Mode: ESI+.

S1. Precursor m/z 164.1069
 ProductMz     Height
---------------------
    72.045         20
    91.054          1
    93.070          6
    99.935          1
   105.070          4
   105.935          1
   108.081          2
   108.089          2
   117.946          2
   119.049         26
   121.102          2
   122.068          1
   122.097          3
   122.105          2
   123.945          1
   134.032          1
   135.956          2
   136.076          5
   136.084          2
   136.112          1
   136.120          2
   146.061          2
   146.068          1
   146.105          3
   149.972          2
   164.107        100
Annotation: Likely formula C10H13NO ([M+H]+, ion C10H14NO+). Retention time: 14.5 min.
Peak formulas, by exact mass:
- 164.107 C10H14NO+ precursor
- 136.076 C8H10NO+ loss of C2H4
- 122.097 C8H12N+ loss of C2H2O
- 121.102 C9H13+ loss of HNCO
- 119.049 C8H7O+ loss of C2H7N
- 108.081 C7H10N+ loss of C3H4O
- 105.070 C8H9+ loss of C2H5NO
- 93.070 C7H9+ loss of C3H5NO
- 91.054 C7H7+ loss of C3H7NO
- 72.045 C3H6NO+ loss of C7H8

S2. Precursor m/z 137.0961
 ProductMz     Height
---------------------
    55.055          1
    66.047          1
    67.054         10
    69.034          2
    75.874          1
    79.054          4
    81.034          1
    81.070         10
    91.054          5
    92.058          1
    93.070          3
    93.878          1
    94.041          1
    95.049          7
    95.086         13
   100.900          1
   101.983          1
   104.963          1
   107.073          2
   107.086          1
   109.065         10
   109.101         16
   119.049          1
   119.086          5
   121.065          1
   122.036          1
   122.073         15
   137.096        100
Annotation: The ion is C9H13O+. Retention time: 14.6 min.
Peak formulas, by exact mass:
- 137.096 C9H13O+ precursor
- 122.073 C8H10O+•
- 121.065 C8H9O+ loss of CH4
- 119.086 C9H11+ loss of H2O
- 109.101 C8H13+ loss of CO
- 109.065 C7H9O+ loss of C2H4
- 107.086 C8H11+ loss of CH2O
- 95.086 C7H11+ loss of C2H2O
- 95.049 C6H7O+ loss of C3H6
- 93.070 C7H9+ loss of C2H4O
- 91.054 C7H7+ loss of C2H6O
- 81.070 C6H9+ loss of C3H4O
- 81.034 C5H5O+ loss of C4H8
- 79.054 C6H7+ loss of C3H6O
- 69.034 C4H5O+ loss of C5H8
- 67.054 C5H7+ loss of C4H6O
- 55.055 C4H7+ loss of C5H6O

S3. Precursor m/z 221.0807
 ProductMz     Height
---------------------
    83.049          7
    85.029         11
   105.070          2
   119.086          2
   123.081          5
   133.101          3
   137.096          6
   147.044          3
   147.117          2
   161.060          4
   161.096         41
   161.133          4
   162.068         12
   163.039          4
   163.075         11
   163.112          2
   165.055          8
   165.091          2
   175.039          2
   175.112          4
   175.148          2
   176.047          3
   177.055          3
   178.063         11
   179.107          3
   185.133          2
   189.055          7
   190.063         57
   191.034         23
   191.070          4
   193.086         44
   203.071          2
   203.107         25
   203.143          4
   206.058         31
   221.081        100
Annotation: The ion is C12H13O4+. Class: Cinnamic acids and derivatives. Retention time: 14.6 min.
Peak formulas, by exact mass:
- 221.081 C12H13O4+ precursor
- 206.058 C11H10O4+•
- 193.086 C11H13O3+ loss of CO
- 191.070 C11H11O3+ loss of CH2O
- 191.034 C10H7O4+ loss of C2H6
- 190.063 C11H10O3+•
- 189.055 C11H9O3+ loss of CH4O
- 178.063 C10H10O3+•
- 177.055 C10H9O3+ loss of C2H4O
- 175.039 C10H7O3+ loss of C2H6O
- 165.091 C10H13O2+ loss of C2O2
- 165.055 C9H9O3+ loss of C3H4O
- 163.075 C10H11O2+ loss of C2H2O2
- 163.039 C9H7O3+ loss of C3H6O
- 162.068 C10H10O2+•
- 161.060 C10H9O2+ loss of C2H4O2
- 147.044 C9H7O2+ loss of C3H6O2
- 137.096 C9H13O+ loss of C3O3
- 133.101 C10H13+ loss of C2O4
- 123.081 C8H11O+ loss of C4H2O3
- 85.029 C4H5O2+
- 83.049 C5H7O+

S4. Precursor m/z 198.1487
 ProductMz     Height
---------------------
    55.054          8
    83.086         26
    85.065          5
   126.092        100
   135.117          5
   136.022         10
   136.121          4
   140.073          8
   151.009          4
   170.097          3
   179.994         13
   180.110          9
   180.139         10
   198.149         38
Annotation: The ion is C11H20NO2+. Retention time: 14.6 min.
Peak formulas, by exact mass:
- 198.149 C11H20NO2+ precursor
- 180.139 C11H18NO+ loss of H2O
- 135.117 C10H15+ loss of CH5NO2
- 126.092 C7H12NO+ loss of C4H8O
- 85.065 C5H9O+
- 83.086 C6H11+
- 55.054 C4H7+

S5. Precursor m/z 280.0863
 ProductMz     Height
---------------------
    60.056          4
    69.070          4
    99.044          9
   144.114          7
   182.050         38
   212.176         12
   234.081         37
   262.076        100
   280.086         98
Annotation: Likely formula C11H13N5O2S ([M+H]+, ion C11H14N5O2S+). Class: Imidazopyrimidines. Retention time: 14.7 min.
Chance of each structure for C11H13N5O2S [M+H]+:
- CSc1nc(NCC=C(C)C(=O)O)c2[nH]cnc2n1 (in silico), p=0.22
- other, p=0.78
Peak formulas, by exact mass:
- 280.086 C11H14N5O2S+ precursor
- 262.076 C11H12N5OS+ loss of H2O
- 234.081 C10H12N5S+ loss of CH2O2
- 182.050 C6H8N5S+ loss of C5H6O2
- 99.044 C5H7O2+

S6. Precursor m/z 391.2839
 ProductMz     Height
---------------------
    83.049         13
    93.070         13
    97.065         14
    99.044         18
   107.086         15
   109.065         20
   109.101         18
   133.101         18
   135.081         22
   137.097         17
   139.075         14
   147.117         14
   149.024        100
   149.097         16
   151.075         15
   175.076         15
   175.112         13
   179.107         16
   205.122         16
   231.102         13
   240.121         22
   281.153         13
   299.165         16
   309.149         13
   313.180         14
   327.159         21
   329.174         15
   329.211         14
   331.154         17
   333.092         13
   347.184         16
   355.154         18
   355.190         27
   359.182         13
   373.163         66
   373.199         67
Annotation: The ion is C24H39O4+. Retention time: 15.0 min.
Chance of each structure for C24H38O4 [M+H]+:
- Di-n-2-propylpentylphthalate, CCCC(CCC)COC(=O)c1ccccc1C(=O)OCC(CCC)CCC, p=0.06
- bis(3-methylheptan-3-yl) benzene-1,2-dicarboxylate, CCCCC(C)(CC)OC(=O)c1ccccc1C(=O)OC(C)(CC)CCCC, p=0.04
- Dioctyl Phthalate, CCCCCCCCOC(=O)c1ccccc1C(=O)OCCCCCCCC, p=0.04
- Diisooctyl phthalate, CC(C)CCCCCOC(=O)c1ccccc1C(=O)OCCCCCC(C)C, p=0.03
- other, p=0.83
Peak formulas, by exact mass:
- 329.211 C21H29O3+ loss of C3H10O
- 205.122 C13H17O2+
- 179.107 C11H15O2+
- 175.112 C12H15O+
- 175.076 C11H11O2+
- 151.075 C9H11O2+
- 149.097 C10H13O+
- 149.024 C8H5O3+
- 147.117 C11H15+
- 139.075 C8H11O2+
- 137.097 C9H13O+
- 135.081 C9H11O+
- 133.101 C10H13+
- 109.101 C8H13+
- 109.065 C7H9O+
- 107.086 C8H11+
- 99.044 C5H7O2+
- 97.065 C6H9O+
- 93.070 C7H9+
- 83.049 C5H7O+

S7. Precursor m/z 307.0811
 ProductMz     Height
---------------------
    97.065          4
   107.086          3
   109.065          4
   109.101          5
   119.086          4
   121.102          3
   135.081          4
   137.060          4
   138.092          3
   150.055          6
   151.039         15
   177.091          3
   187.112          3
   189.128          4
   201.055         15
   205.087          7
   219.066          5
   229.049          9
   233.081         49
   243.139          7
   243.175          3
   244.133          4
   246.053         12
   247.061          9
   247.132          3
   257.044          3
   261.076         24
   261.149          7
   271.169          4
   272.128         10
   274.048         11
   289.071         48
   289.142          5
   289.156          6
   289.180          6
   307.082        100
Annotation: Likely formula C15H14O7 ([M+H]+, ion C15H15O7+). Retention time: 15.1 min.
Peak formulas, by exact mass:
- 307.082 C15H15O7+ precursor
- 289.071 C15H13O6+ loss of H2O
- 274.048 C14H10O6+•
- 261.076 C14H13O5+ loss of CH2O2
- 257.044 C14H9O5+ loss of CH6O2
- 247.061 C13H11O5+ loss of C2H4O2
- 246.053 C13H10O5+•
- 233.081 C13H13O4+ loss of C2H2O3
- 229.049 C13H9O4+ loss of C2H6O3
- 219.066 C12H11O4+ loss of C3H4O3
- 205.087 C12H13O3+
- 201.055 C12H9O3+
- 177.091 C11H13O2+
- 151.039 C8H7O3+
- 137.060 C8H9O2+
- 135.081 C9H11O+
- 119.086 C9H11+
- 109.065 C7H9O+
- 107.086 C8H11+
- 97.065 C6H9O+

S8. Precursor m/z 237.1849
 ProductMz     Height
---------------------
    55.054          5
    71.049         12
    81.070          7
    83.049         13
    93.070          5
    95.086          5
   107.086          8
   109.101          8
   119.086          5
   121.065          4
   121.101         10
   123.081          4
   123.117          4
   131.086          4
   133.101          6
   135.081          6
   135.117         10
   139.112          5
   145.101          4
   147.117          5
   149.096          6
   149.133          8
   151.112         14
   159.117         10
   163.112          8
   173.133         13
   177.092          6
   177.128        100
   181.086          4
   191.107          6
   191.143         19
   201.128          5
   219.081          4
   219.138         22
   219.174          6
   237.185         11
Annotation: Likely formula C15H24O2 ([M+H]+, ion C15H25O2+). Retention time: 15.1 min.
Peak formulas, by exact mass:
- 237.185 C15H25O2+ precursor
- 219.174 C15H23O+ loss of H2O
- 191.143 C13H19O+ loss of C2H6O
- 177.128 C12H17O+ loss of C3H8O
- 173.133 C13H17+ loss of C2H8O2
- 163.112 C11H15O+ loss of C4H10O
- 159.117 C12H15+ loss of C3H10O2
- 151.112 C10H15O+ loss of C5H10O
- 149.133 C11H17+ loss of C4H8O2
- 149.096 C10H13O+ loss of C5H12O
- 147.117 C11H15+ loss of C4H10O2
- 139.112 C9H15O+ loss of C6H10O
- 135.117 C10H15+
- 135.081 C9H11O+
- 133.101 C10H13+
- 121.101 C9H13+
- 121.065 C8H9O+
- 119.086 C9H11+
- 109.101 C8H13+
- 107.086 C8H11+
- 95.086 C7H11+
- 93.070 C7H9+
- 83.049 C5H7O+
- 81.070 C6H9+
- 71.049 C4H7O+
- 55.054 C4H7+

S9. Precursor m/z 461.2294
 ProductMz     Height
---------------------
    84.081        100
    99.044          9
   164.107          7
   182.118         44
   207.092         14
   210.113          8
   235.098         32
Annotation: The ion is C25H29N6O3+. Class: Benzene and substituted derivatives. Retention time: 15.2 min.
Peak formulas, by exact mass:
- 235.098 C14H11N4+
- 210.113 C11H16NO3+
- 207.092 C14H11N2+
- 182.118 C10H16NO2+
- 164.107 C10H14NO+
- 99.044 C5H7O2+
- 84.081 C5H10N+

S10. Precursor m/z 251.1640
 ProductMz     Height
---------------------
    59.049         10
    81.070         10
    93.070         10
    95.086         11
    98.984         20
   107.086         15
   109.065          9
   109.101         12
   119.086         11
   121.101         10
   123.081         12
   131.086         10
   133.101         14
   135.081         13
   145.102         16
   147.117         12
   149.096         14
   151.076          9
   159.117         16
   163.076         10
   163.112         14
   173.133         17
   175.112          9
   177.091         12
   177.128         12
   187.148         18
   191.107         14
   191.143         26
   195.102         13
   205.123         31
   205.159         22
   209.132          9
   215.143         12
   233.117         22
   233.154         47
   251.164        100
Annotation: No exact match. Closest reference: a known compound, CC(C(=O)O)=C1CCC2(C)CCC(=O)C(C)C2C1=O ([M+H]+ 265.1434), shifted by -13.9793 (+H2 -O). Ion C15H23O3+, neutral C15H22O3. The scaffold is a hypothesis. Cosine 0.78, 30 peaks. Retention time: 15.3 min.
Peak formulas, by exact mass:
- 251.164 C15H23O3+ precursor
- 233.154 C15H21O2+ loss of H2O
- 215.143 C15H19O+ loss of 2 H2O
- 205.159 C14H21O+ loss of CH2O2
- 205.123 C13H17O2+ loss of C2H6O
- 191.143 C13H19O+ loss of C2H4O2
- 191.107 C12H15O2+ loss of C3H8O
- 187.148 C14H19+ loss of CH2O2 + H2O
- 177.128 C12H17O+ loss of C3H6O2
- 177.091 C11H13O2+ loss of C4H10O
- 175.112 C12H15O+ loss of C3H8O2
- 173.133 C13H17+ loss of C2H6O3
- 163.112 C11H15O+ loss of C4H8O2
- 159.117 C12H15+ loss of C3H8O3
- 151.076 C9H11O2+
- 149.096 C10H13O+
- 147.117 C11H15+
- 145.102 C11H13+
- 135.081 C9H11O+
- 133.101 C10H13+
- 131.086 C10H11+
- 123.081 C8H11O+
- 121.101 C9H13+
- 119.086 C9H11+
- 109.101 C8H13+
- 109.065 C7H9O+
- 107.086 C8H11+
- 95.086 C7H11+
- 93.070 C7H9+
- 81.070 C6H9+

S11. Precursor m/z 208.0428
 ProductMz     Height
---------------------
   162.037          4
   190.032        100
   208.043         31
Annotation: Likely formula C10H9NO2S ([M+H]+, ion C10H10NO2S+). Retention time: 15.3 min.
Peak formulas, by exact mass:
- 208.043 C10H10NO2S+ precursor
- 190.032 C10H8NOS+ loss of H2O

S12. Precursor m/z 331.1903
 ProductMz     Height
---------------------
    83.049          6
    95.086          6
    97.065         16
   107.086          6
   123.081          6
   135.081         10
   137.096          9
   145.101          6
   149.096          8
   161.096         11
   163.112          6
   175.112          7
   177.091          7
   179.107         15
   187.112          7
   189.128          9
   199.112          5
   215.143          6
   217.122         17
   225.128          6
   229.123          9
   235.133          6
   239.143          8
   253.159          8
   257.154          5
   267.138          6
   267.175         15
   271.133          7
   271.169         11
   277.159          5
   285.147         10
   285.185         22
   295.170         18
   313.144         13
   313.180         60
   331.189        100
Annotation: The ion is C20H27O4+. Retention time: 15.5 min.
Peak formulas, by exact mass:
- 331.189 C20H27O4+ precursor
- 313.180 C20H25O3+ loss of H2O
- 295.170 C20H23O2+ loss of 2 H2O
- 285.185 C19H25O2+ loss of CH2O2
- 277.159 C20H21O+ loss of 3 H2O
- 271.169 C18H23O2+ loss of C2H4O2
- 271.133 C17H19O3+ loss of C3H8O
- 267.175 C19H23O+ loss of CH2O2 + H2O
- 267.138 C18H19O2+ loss of C2H8O2
- 257.154 C17H21O2+ loss of C3H6O2
- 253.159 C18H21O+ loss of C2H6O3
- 239.143 C17H19O+ loss of C3H8O3
- 235.133 C14H19O3+ loss of C6H8O
- 229.123 C15H17O2+
- 225.128 C16H17O+
- 217.122 C14H17O2+
- 215.143 C15H19O+
- 199.112 C14H15O+
- 189.128 C13H17O+
- 187.112 C13H15O+
- 179.107 C11H15O2+
- 177.091 C11H13O2+
- 175.112 C12H15O+
- 163.112 C11H15O+
- 161.096 C11H13O+
- 149.096 C10H13O+
- 145.101 C11H13+
- 137.096 C9H13O+
- 135.081 C9H11O+
- 123.081 C8H11O+
- 107.086 C8H11+
- 97.065 C6H9O+
- 95.086 C7H11+
- 83.049 C5H7O+

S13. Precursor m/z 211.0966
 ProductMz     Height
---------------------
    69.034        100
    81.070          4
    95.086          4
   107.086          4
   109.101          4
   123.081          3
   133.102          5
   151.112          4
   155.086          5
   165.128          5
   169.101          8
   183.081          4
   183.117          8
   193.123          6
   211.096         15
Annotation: The ion is C11H15O4+. Retention time: 15.5 min.
Peak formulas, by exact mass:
- 211.096 C11H15O4+ precursor
- 133.102 C10H13+ loss of CH2O4
- 109.101 C8H13+
- 69.034 C4H5O+

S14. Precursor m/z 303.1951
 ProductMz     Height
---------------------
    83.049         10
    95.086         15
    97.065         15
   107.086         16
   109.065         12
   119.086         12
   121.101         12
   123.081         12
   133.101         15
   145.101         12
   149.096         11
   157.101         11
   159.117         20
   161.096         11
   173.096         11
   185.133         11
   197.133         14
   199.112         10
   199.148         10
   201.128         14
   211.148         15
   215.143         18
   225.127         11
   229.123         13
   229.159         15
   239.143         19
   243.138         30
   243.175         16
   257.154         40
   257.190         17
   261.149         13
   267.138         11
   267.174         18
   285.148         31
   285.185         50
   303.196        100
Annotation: The ion is C19H27O3+. Retention time: 15.6 min.
Peak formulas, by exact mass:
- 303.196 C19H27O3+ precursor
- 285.185 C19H25O2+ loss of H2O
- 267.174 C19H23O+ loss of 2 H2O
- 261.149 C16H21O3+ loss of C3H6
- 257.190 C18H25O+ loss of CH2O2
- 257.154 C17H21O2+ loss of C2H6O
- 243.175 C17H23O+ loss of C2H4O2
- 243.138 C16H19O2+ loss of C3H8O
- 239.143 C17H19O+ loss of C2H8O2
- 229.159 C16H21O+ loss of C3H6O2
- 229.123 C15H17O2+ loss of C4H10O
- 225.127 C16H17O+ loss of C3H10O2
- 215.143 C15H19O+ loss of C4H8O2
- 211.148 C16H19+ loss of C3H8O3
- 201.128 C14H17O+
- 199.148 C15H19+
- 199.112 C14H15O+
- 197.133 C15H17+
- 185.133 C14H17+
- 173.096 C12H13O+
- 161.096 C11H13O+
- 159.117 C12H15+
- 157.101 C12H13+
- 149.096 C10H13O+
- 145.101 C11H13+
- 133.101 C10H13+
- 123.081 C8H11O+
- 121.101 C9H13+
- 119.086 C9H11+
- 109.065 C7H9O+
- 107.086 C8H11+
- 97.065 C6H9O+
- 95.086 C7H11+
- 83.049 C5H7O+

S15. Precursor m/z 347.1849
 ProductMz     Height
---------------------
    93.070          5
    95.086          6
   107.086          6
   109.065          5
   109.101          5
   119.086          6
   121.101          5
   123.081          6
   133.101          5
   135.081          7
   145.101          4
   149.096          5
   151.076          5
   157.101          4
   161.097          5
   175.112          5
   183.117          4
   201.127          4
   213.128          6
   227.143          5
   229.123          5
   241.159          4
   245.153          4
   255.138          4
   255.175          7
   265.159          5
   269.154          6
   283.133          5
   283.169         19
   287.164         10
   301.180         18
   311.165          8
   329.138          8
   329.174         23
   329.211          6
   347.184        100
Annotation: The ion is C20H27O5+. Retention time: 15.6 min.
Peak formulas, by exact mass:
- 347.184 C20H27O5+ precursor
- 329.174 C20H25O4+ loss of H2O
- 311.165 C20H23O3+ loss of 2 H2O
- 301.180 C19H25O3+ loss of CH2O2
- 287.164 C18H23O3+ loss of C2H4O2
- 283.169 C19H23O2+ loss of CH2O2 + H2O
- 283.133 C18H19O3+ loss of C2H8O2
- 269.154 C18H21O2+ loss of C2H6O3
- 265.159 C19H21O+ loss of CH6O4
- 255.175 C18H23O+ loss of C2H4O4
- 255.138 C17H19O2+ loss of C3H8O3
- 245.153 C16H21O2+
- 241.159 C17H21O+
- 229.123 C15H17O2+
- 227.143 C16H19O+
- 213.128 C15H17O+
- 201.127 C14H17O+
- 183.117 C14H15+
- 175.112 C12H15O+
- 161.097 C11H13O+
- 157.101 C12H13+
- 151.076 C9H11O2+
- 149.096 C10H13O+
- 145.101 C11H13+
- 135.081 C9H11O+
- 133.101 C10H13+
- 123.081 C8H11O+
- 121.101 C9H13+
- 119.086 C9H11+
- 109.101 C8H13+
- 109.065 C7H9O+
- 107.086 C8H11+
- 95.086 C7H11+
- 93.070 C7H9+

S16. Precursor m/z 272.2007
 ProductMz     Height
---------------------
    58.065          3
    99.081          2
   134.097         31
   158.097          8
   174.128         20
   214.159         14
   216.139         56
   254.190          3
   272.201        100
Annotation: Likely formula C18H25NO ([M+H]+, ion C18H26NO+). Retention time: 15.8 min.
Peak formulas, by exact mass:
- 272.201 C18H26NO+ precursor
- 254.190 C18H24N+ loss of H2O
- 216.139 C14H18NO+ loss of C4H8
- 214.159 C15H20N+ loss of C3H6O
- 174.128 C12H16N+ loss of C6H10O
- 158.097 C11H12N+
- 134.097 C9H12N+
- 99.081 C6H11O+
- 58.065 C3H8N+

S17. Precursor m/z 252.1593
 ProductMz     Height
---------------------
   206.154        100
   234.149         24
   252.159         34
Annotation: Likely formula C14H21NO3 ([M+H]+, ion C14H22NO3+). Retention time: 15.9 min.
Chance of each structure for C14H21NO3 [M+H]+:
- CC(C)CC(NCCc1ccc(O)cc1)C(=O)O, p=0.10
- 8-(5-hydroxy-6-methyl-2-pyridinyl)octanoic acid, Cc1nc(CCCCCCCC(=O)O)ccc1O, p=0.06
- 2-[(2-hydroxy-2-phenylethyl)amino]-4-methylpentanoic acid, CC(C)CC(NCC(O)c1ccccc1)C(=O)O, p=0.05
- other, p=0.79
Peak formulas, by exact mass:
- 252.159 C14H22NO3+ precursor
- 234.149 C14H20NO2+ loss of H2O
- 206.154 C13H20NO+ loss of CH2O2

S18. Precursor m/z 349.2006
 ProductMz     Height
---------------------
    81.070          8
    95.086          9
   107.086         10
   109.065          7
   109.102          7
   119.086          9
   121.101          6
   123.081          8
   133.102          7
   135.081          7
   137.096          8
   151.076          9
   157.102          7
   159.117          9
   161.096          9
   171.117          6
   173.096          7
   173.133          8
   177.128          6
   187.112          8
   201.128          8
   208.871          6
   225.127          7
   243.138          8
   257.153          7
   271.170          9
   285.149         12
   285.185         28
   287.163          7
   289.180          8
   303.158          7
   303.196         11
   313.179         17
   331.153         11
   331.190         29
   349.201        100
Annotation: The ion is C20H29O5+. Retention time: 15.9 min.
Peak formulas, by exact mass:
- 349.201 C20H29O5+ precursor
- 331.190 C20H27O4+ loss of H2O
- 313.179 C20H25O3+ loss of 2 H2O
- 303.196 C19H27O3+ loss of CH2O2
- 289.180 C18H25O3+ loss of C2H4O2
- 285.185 C19H25O2+ loss of CH2O2 + H2O
- 285.149 C18H21O3+ loss of C2H8O2
- 271.170 C18H23O2+ loss of C2H6O3
- 257.153 C17H21O2+ loss of C3H8O3
- 243.138 C16H19O2+
- 201.128 C14H17O+
- 187.112 C13H15O+
- 177.128 C12H17O+
- 173.133 C13H17+
- 173.096 C12H13O+
- 171.117 C13H15+
- 161.096 C11H13O+
- 159.117 C12H15+
- 157.102 C12H13+
- 151.076 C9H11O2+
- 137.096 C9H13O+
- 135.081 C9H11O+
- 133.102 C10H13+
- 123.081 C8H11O+
- 121.101 C9H13+
- 119.086 C9H11+
- 109.102 C8H13+
- 109.065 C7H9O+
- 107.086 C8H11+
- 95.086 C7H11+
- 81.070 C6H9+

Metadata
Mass spectrometer: Q Exactive HF
Material: river surface water
Setting: river, Luxembourg monitoring
Method: LC-HRMS Q Exactive HF, positive mode
Extract: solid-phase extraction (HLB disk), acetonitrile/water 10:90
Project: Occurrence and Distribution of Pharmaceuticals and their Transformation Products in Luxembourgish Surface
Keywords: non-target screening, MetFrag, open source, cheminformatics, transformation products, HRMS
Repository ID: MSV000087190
